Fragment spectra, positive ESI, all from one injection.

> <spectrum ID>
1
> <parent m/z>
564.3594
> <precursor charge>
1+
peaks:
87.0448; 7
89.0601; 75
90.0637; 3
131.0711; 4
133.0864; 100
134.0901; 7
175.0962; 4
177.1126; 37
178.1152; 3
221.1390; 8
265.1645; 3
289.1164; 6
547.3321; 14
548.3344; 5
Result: [M+NH4]+ of dodecaethylene glycol (C24H50O13); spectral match. OCCOCCOCCOCCOCCOCCOCCOCCOCCOCCOCCOCCO. Belongs to Organic oxygen compounds / Organooxygen compounds. Retention 3.3 min.
Peak assignments: 547.3321 C24H51O13+; 265.1645 C12H25O6+ (*CCOCCOCCOCCOCCOCCO); 221.1390 C10H21O5+ (*CCOCCOCCOCCOCCO); 177.1126 C8H17O4+ (*CCOCCOCCOCCO); 175.0962 C8H15O4+; 133.0864 C6H13O3+ (*CCOCCOCCO); 131.0711 C6H11O3+; 89.0601 C4H9O2+ (*CCOCCO); 87.0448 C4H7O2+

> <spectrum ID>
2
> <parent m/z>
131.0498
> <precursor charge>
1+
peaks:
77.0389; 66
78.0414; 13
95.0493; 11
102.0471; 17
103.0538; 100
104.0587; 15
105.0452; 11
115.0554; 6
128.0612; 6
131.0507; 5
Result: The ion is C9H7O+. Confidence 1.00. Retention 3.4 min.
Peak assignments: 131.0507 precursor; 103.0538 C8H7+; 102.0471 C8H6+•; 77.0389 C6H5+

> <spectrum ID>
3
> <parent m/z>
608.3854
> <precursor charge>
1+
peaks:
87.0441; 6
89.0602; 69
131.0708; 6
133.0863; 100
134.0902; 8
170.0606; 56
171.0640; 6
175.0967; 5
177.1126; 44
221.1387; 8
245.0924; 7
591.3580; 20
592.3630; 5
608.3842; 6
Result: The ion is C26H58NO14+. Likely class: Organooxygen compounds. Confidence 0.99. Retention 3.4 min.
Peak assignments: 608.3842 precursor; 221.1387 C10H21O5+; 177.1126 C8H17O4+; 175.0967 C8H15O4+; 170.0606 C11H8NO+; 133.0863 C6H13O3+; 131.0708 C6H11O3+; 89.0602 C4H9O2+; 87.0441 C4H7O2+

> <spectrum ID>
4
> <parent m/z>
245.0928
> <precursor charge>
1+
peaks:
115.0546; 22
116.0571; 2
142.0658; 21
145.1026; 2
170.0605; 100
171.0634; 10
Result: Ion C13H13N2O3+, likely [M+H]+ of C13H12N2O3; structure open. Likely class: Carboxylic acids and derivatives. Confidence 1.00. Retention 3.4 min.
Possible structures for C13H12N2O3 [M+H]+ (probability): Indolyl-3-acryloylglycine, O=C(O)CNC(=O)C=Cc1c[nH]c2ccccc12 (0.30); 2-[3-(1H-indol-2-yl)prop-2-enoylamino]acetic acid, O=C(O)CNC(=O)C=Cc1cc2ccccc2[nH]1 (0.18); something else (0.52)
Peak assignments: 170.0605 C11H8NO+; 142.0658 C10H8N+; 115.0546 C9H7+

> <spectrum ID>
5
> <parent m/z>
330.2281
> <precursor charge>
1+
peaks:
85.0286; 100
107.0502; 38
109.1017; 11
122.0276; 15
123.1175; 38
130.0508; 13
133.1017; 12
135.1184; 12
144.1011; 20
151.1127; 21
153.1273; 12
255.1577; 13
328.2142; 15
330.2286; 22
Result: [M+H]+ of CAR 10:1;O, C17H31NO5 (rule-based lipid annotation). Only the carbons, unsaturation and extra oxygens of the chain are known. Retention 3.4 min.
Peak assignments: 330.2286 precursor; 153.1273 C10H17O+; 151.1127 C10H15O+; 133.1017 C10H13+; 130.0508 C5H8NO3+; 123.1175 C9H15+; 109.1017 C8H13+; 107.0502 C7H7O+; 85.0286 C4H5O2+

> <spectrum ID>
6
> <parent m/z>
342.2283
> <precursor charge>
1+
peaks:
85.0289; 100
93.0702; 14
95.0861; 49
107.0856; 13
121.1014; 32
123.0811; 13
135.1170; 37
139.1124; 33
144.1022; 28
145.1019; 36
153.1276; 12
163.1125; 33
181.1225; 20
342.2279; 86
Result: Level 3: CAR 11:2;O | C18H31NO5 | [M+H]+. Only the carbons, unsaturation and extra oxygens of the chain are known. Retention 3.5 min.
Peak assignments: 342.2279 precursor; 181.1225 C11H17O2+; 163.1125 C11H15O+; 153.1276 C10H17O+; 145.1019 C11H13+; 144.1022 C7H14NO2+; 139.1124 C9H15O+; 135.1170 C10H15+; 123.0811 C8H11O+; 121.1014 C9H13+; 107.0856 C8H11+; 95.0861 C7H11+; 93.0702 C7H9+; 85.0289 C4H5O2+

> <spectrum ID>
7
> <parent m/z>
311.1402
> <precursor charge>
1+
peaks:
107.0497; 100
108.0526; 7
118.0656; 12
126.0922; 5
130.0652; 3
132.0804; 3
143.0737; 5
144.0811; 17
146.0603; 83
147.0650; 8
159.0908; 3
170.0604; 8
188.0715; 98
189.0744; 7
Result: Level 3: C18H18N2O3 | [M+H]+ | O=C(O)C(Cc1c[nH]c2ccccc12)NCc1ccccc1O or isomer. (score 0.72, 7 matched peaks). Retention 3.5 min.
Peak assignments: 188.0715 C11H10NO2+; 170.0604 C11H8NO+; 146.0603 C9H8NO+; 144.0811 C10H10N+; 132.0804 C9H10N+; 130.0652 C9H8N+; 118.0656 C8H8N+; 107.0497 C7H7O+

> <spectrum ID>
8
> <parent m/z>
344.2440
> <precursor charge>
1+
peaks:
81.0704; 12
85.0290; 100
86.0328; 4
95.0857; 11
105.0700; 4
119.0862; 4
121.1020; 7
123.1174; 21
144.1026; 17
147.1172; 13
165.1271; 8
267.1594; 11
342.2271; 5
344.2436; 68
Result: Fragments are those of a acylcarnitine. Mass fits CAR 11:1;O, C18H33NO5, as [M+H]+. Only the carbons, unsaturation and extra oxygens of the chain are known. Retention 3.5 min.
Peak assignments: 344.2436 precursor; 267.1594 C15H23O4+; 165.1271 C11H17O+; 147.1172 C11H15+; 144.1026 C7H14NO2+; 123.1174 C9H15+; 121.1020 C9H13+; 119.0862 C9H11+; 105.0700 C8H9+; 95.0857 C7H11+; 85.0290 C4H5O2+; 81.0704 C6H9+

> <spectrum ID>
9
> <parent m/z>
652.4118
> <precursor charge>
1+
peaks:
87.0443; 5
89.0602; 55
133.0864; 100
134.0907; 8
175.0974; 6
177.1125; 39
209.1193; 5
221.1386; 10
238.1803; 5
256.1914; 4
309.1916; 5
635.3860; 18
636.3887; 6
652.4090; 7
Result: Level 3: C28H58O15 | [M+NH4]+ | HO-PEG14-OH or isomer | OCCOCCOCCOCCOCCOCCOCCOCCOCCOCCOCCOCCOCCOCCO. Retention 3.5 min.
Peak assignments: 652.4090 precursor; 635.3860 C28H59O15+; 309.1916 C14H29O7+; 221.1386 C10H21O5+; 177.1125 C8H17O4+; 175.0974 C8H15O4+; 133.0864 C6H13O3+; 89.0602 C4H9O2+; 87.0443 C4H7O2+

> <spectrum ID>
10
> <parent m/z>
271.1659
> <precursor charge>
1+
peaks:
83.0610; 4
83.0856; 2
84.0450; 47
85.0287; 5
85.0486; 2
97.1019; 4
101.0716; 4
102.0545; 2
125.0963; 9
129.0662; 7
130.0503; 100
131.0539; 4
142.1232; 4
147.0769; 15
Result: Ion C13H23N2O4+, likely [M+H]+ of C13H22N2O4; structure open. Likely class: Carboxylic acids and derivatives. Confidence 0.94. Retention 3.5 min.
Peak assignments: 147.0769 C5H11N2O3+; 142.1232 C8H16NO+; 130.0503 C5H8NO3+; 129.0662 C5H9N2O2+; 125.0963 C8H13O+; 97.1019 C7H13+; 85.0287 C4H5O2+; 84.0450 C4H6NO+; 83.0610 C4H7N2+

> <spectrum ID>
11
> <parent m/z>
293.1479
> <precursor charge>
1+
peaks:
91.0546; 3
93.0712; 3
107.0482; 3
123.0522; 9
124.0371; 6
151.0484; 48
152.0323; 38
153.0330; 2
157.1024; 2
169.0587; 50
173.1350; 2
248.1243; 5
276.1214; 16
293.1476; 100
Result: The ion is C13H22N2NaO4+. Likely class: Carboxylic acids and derivatives. Confidence 1.00. Retention 3.5 min.
Peak assignments: 293.1476 precursor; 276.1214 C13H19NNaO4+; 169.0587 C5H10N2NaO3+; 157.1024 C12H13+; 152.0323 C5H7NNaO3+; 151.0484 C5H8N2NaO2+; 124.0371 C4H7NNaO2+; 93.0712 C7H9+; 91.0546 C7H7+

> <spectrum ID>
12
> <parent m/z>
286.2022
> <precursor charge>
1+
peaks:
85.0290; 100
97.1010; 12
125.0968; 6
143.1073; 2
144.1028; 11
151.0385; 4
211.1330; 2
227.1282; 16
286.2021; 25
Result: The ion is C15H28NO4+. Likely class: Fatty Acyls. Confidence 1.00. Retention 3.6 min.
Peak assignments: 286.2021 precursor; 227.1282 C12H19O4+; 144.1028 C7H14NO2+; 125.0968 C8H13O+; 97.1010 C7H13+; 85.0290 C4H5O2+

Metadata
Sample origin: Homo sapiens
Mass spectrometer: maXis
This injection: clinical group: pregnant; method: C18 RP-UHPLC, positive, Bruker maXis Impact; material: urine; treatment: before probiotic supplement
Project: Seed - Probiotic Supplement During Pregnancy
